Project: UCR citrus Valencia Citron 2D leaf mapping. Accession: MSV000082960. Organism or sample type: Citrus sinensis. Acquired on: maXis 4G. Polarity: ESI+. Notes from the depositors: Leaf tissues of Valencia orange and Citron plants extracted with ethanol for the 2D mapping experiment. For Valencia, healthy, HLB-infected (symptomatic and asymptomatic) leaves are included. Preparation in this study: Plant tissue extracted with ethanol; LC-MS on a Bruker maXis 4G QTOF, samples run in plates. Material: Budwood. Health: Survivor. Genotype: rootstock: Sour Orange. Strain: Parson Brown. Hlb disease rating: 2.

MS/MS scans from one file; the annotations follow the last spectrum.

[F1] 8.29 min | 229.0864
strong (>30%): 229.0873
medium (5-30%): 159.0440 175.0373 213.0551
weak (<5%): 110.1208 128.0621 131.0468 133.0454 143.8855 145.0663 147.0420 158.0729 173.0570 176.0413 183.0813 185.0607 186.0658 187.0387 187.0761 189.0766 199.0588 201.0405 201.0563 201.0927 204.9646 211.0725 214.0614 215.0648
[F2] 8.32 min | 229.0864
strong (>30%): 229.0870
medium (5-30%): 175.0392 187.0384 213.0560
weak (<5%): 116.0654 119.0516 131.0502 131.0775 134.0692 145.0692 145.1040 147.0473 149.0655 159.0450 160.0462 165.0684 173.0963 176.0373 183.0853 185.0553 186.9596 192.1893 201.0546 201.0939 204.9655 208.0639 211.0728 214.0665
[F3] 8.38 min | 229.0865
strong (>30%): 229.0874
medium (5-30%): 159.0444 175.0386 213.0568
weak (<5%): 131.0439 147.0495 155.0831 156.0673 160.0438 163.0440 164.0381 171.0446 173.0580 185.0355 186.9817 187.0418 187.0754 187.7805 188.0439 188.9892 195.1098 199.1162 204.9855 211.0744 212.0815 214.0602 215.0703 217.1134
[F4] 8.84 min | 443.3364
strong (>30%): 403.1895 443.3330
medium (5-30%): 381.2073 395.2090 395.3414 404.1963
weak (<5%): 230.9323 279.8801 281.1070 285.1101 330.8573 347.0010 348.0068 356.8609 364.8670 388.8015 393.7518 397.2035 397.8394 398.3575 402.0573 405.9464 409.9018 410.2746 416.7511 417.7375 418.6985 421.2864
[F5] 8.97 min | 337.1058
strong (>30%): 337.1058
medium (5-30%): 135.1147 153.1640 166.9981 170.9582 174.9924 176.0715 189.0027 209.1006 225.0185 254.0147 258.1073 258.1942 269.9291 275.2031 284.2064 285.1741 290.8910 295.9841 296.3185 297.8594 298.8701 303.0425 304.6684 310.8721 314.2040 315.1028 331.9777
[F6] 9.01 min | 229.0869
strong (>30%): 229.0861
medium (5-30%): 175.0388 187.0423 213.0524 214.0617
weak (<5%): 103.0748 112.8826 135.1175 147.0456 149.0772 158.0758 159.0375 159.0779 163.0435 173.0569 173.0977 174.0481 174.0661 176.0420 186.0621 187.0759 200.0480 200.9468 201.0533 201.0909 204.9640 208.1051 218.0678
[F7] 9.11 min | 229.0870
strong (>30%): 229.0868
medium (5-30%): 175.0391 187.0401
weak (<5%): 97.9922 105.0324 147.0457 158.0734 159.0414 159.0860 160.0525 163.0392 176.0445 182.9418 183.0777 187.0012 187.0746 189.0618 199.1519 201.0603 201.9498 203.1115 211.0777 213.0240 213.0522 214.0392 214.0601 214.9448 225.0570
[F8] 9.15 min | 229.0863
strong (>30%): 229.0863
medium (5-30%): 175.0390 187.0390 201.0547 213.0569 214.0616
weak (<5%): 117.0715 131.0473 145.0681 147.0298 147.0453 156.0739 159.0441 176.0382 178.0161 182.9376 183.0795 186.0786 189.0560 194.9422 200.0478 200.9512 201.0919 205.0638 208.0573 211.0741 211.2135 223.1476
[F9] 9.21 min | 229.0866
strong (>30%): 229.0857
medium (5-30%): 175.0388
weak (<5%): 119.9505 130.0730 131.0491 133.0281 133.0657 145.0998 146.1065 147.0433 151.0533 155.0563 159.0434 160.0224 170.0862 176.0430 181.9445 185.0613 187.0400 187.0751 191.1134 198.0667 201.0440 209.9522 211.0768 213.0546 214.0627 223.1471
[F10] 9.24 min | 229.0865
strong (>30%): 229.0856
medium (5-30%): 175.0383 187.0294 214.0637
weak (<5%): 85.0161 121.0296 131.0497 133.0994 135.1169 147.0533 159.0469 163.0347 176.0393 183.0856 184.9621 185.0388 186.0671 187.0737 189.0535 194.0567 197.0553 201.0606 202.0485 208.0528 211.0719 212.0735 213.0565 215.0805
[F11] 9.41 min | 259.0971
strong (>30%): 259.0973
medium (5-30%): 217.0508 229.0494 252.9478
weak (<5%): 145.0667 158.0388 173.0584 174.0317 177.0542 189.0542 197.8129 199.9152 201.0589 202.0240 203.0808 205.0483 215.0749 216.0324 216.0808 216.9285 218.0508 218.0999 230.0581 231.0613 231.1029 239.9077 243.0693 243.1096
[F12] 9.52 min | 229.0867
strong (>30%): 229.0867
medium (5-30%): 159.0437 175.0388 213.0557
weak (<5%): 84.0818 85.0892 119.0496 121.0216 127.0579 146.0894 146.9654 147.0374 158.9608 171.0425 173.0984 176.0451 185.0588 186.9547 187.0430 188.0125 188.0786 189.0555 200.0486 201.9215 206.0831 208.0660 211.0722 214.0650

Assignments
F1 (229.0864): The ion is C14H13O3+.
Annotated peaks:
  m/z 229.0873 C14H13O3+ precursor
  m/z 213.0551 C13H9O3+ (loss of CH4)
  m/z 201.0927 C13H13O2+ (loss of CO)
  m/z 201.0563 C12H9O3+ (loss of C2H4)
  m/z 187.0761 C12H11O2+ (loss of C2H2O)
  m/z 187.0387 C11H7O3+ (loss of C3H6)
  m/z 185.0607 C12H9O2+ (loss of C2H4O)
  m/z 183.0813 C13H11O+ (loss of CH2O2)
  m/z 175.0373 C10H7O3+ (loss of C4H6)
  m/z 159.0440 C10H7O2+ (loss of C4H6O)
F2 (229.0864): Ion C14H13O3+, likely [M+H]+ of C14H12O3; structure open.
Candidates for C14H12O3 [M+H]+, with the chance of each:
  18% Seselin, CC1(C)C=Cc2c(ccc3ccc(=O)oc23)O1
  11% Xanthyletin, CC1(C)C=Cc2cc3ccc(=O)oc3cc2O1
  71% not listed
Annotated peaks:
  m/z 229.0870 C14H13O3+ precursor
  m/z 213.0560 C13H9O3+ (loss of CH4)
  m/z 201.0546 C12H9O3+ (loss of C2H4)
  m/z 187.0384 C11H7O3+ (loss of C3H6)
  m/z 175.0392 C10H7O3+ (loss of C4H6)
  m/z 173.0963 C12H13O+ (loss of C2O2)
  m/z 165.0684 C13H9+ (loss of CH2O2 + H2O)
  m/z 159.0450 C10H7O2+ (loss of C4H6O)
  m/z 131.0502 C9H7O+ (loss of C5H6O2)
F3 (229.0865): The ion is C14H13O3+.
Annotated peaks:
  m/z 229.0874 C14H13O3+ precursor
  m/z 215.0703 C13H11O3+ (loss of CH2)
  m/z 211.0744 C14H11O2+ (loss of H2O)
  m/z 187.0754 C12H11O2+ (loss of C2H2O)
  m/z 175.0386 C10H7O3+ (loss of C4H6)
  m/z 173.0580 C11H9O2+ (loss of C3H4O)
  m/z 171.0446 C11H7O2+ (loss of C3H6O)
  m/z 159.0444 C10H7O2+ (loss of C4H6O)
F4 (443.3364): Unknown.
F5 (337.1058): Unassigned.
F6 (229.0869): The ion is C14H13O3+. Class: Coumarins and derivatives.
Candidates, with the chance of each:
  7% Marmesin, CC(C)(O)C1Cc2cc3ccc(=O)oc3cc2O1 as [M+H-H2O]+
  5% 2-prop-1-en-2-yl-2,3-dihydrofuro[2,3-g]chromen-6-one, C=C(C)C1Cc2cc3oc(=O)ccc3cc2O1 as [M+H]+
  88% not listed
Annotated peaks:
  m/z 229.0861 C14H13O3+ precursor
  m/z 213.0524 C13H9O3+ (loss of CH4)
  m/z 201.0909 C13H13O2+ (loss of CO)
  m/z 201.0533 C12H9O3+ (loss of C2H4)
  m/z 187.0759 C12H11O2+ (loss of C2H2O)
  m/z 175.0388 C10H7O3+ (loss of C4H6)
F7 (229.0870): The ion is C14H13O3+.
Candidates, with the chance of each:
  10% Marmesin, CC(C)(O)C1Cc2cc3ccc(=O)oc3cc2O1 as [M+H-H2O]+
  7% 2-prop-1-en-2-yl-2,3-dihydrofuro[2,3-g]chromen-6-one, C=C(C)C1Cc2cc3oc(=O)ccc3cc2O1 as [M+H]+
  83% not listed
Annotated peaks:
  m/z 229.0868 C14H13O3+ precursor
  m/z 187.0746 C12H11O2+ (loss of C2H2O)
  m/z 187.0401 C11H7O3+ (loss of C3H6)
  m/z 175.0391 C10H7O3+ (loss of C4H6)
  m/z 163.0392 C9H7O3+ (loss of C5H6)
  m/z 105.0324 C7H5O+
F8 (229.0863): Ion C14H13O3+, likely [M+H]+ of C14H12O3; structure open.
Candidates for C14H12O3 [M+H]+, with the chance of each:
  18% Seselin, CC1(C)C=Cc2c(ccc3ccc(=O)oc23)O1
  11% Xanthyletin, CC1(C)C=Cc2cc3ccc(=O)oc3cc2O1
  71% not listed
Annotated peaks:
  m/z 229.0863 C14H13O3+ precursor
  m/z 211.0741 C14H11O2+ (loss of H2O)
  m/z 201.0919 C13H13O2+ (loss of CO)
  m/z 201.0547 C12H9O3+ (loss of C2H4)
  m/z 189.0560 C11H9O3+ (loss of C3H4)
  m/z 187.0390 C11H7O3+ (loss of C3H6)
  m/z 183.0795 C13H11O+ (loss of CH2O2)
  m/z 175.0390 C10H7O3+ (loss of C4H6)
  m/z 159.0441 C10H7O2+ (loss of C4H6O)
  m/z 147.0453 C9H7O2+ (loss of C5H6O)
F9 (229.0866): The ion is C14H13O3+.
Annotated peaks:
  m/z 229.0857 C14H13O3+ precursor
  m/z 213.0546 C13H9O3+ (loss of CH4)
  m/z 211.0768 C14H11O2+ (loss of H2O)
  m/z 187.0751 C12H11O2+ (loss of C2H2O)
  m/z 187.0400 C11H7O3+ (loss of C3H6)
  m/z 175.0388 C10H7O3+ (loss of C4H6)
  m/z 159.0434 C10H7O2+ (loss of C4H6O)
  m/z 151.0533 C12H7+ (loss of C2H6O3)
  m/z 147.0433 C9H7O2+ (loss of C5H6O)
  m/z 145.0998 C11H13+ (loss of C3O3)
  m/z 133.0657 C9H9O+ (loss of C5H4O2)
  m/z 133.0281 C8H5O2+ (loss of C6H8O)
  m/z 131.0491 C9H7O+ (loss of C5H6O2)
F10 (229.0865): The ion is C14H13O3+.
Candidates, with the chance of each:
  25% Marmesin, CC(C)(O)C1Cc2cc3ccc(=O)oc3cc2O1 as [M+H-H2O]+
  12% Seselin, CC1(C)C=Cc2c(ccc3ccc(=O)oc23)O1 as [M+H]+
  5% 2-methyl-9H-xanthene-1,6-diol, Cc1ccc2c(c1O)Cc1ccc(O)cc1O2 as [M+H]+
  58% not listed
Annotated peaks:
  m/z 229.0856 C14H13O3+ precursor
  m/z 189.0535 C11H9O3+ (loss of C3H4)
  m/z 187.0737 C12H11O2+ (loss of C2H2O)
  m/z 175.0383 C10H7O3+ (loss of C4H6)
  m/z 131.0497 C9H7O+ (loss of C5H6O2)
  m/z 121.0296 C7H5O2+
F11 (259.0971): The ion is C15H15O4+.
Annotated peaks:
  m/z 259.0973 C15H15O4+ precursor
  m/z 231.1029 C14H15O3+ (loss of CO)
  m/z 229.0494 C13H9O4+ (loss of C2H6)
  m/z 217.0508 C12H9O4+ (loss of C3H6)
  m/z 205.0483 C11H9O4+ (loss of C4H6)
  m/z 189.0542 C11H9O3+ (loss of C4H6O)
  m/z 177.0542 C10H9O3+ (loss of C5H6O)
  m/z 173.0584 C11H9O2+ (loss of C4H6O2)
F12 (229.0867): The ion is C14H13O3+.
Candidates, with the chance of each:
  9% Seselin, CC1(C)C=Cc2c(ccc3ccc(=O)oc23)O1 as [M+H]+
  6% Marmesin, CC(C)(O)C1Cc2cc3ccc(=O)oc3cc2O1 as [M+H-H2O]+
  6% 2-prop-1-en-2-yl-2,3-dihydrofuro[2,3-g]chromen-6-one, C=C(C)C1Cc2cc3oc(=O)ccc3cc2O1 as [M+H]+
  5% angenomalin, C=C(C)C1Cc2c(ccc3ccc(=O)oc23)O1 as [M+H]+
  74% not listed
Annotated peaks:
  m/z 229.0867 C14H13O3+ precursor
  m/z 213.0557 C13H9O3+ (loss of CH4)
  m/z 189.0555 C11H9O3+ (loss of C3H4)
  m/z 185.0588 C12H9O2+ (loss of C2H4O)
  m/z 175.0388 C10H7O3+ (loss of C4H6)
  m/z 171.0425 C11H7O2+ (loss of C3H6O)
  m/z 159.0437 C10H7O2+ (loss of C4H6O)
  m/z 119.0496 C8H7O+
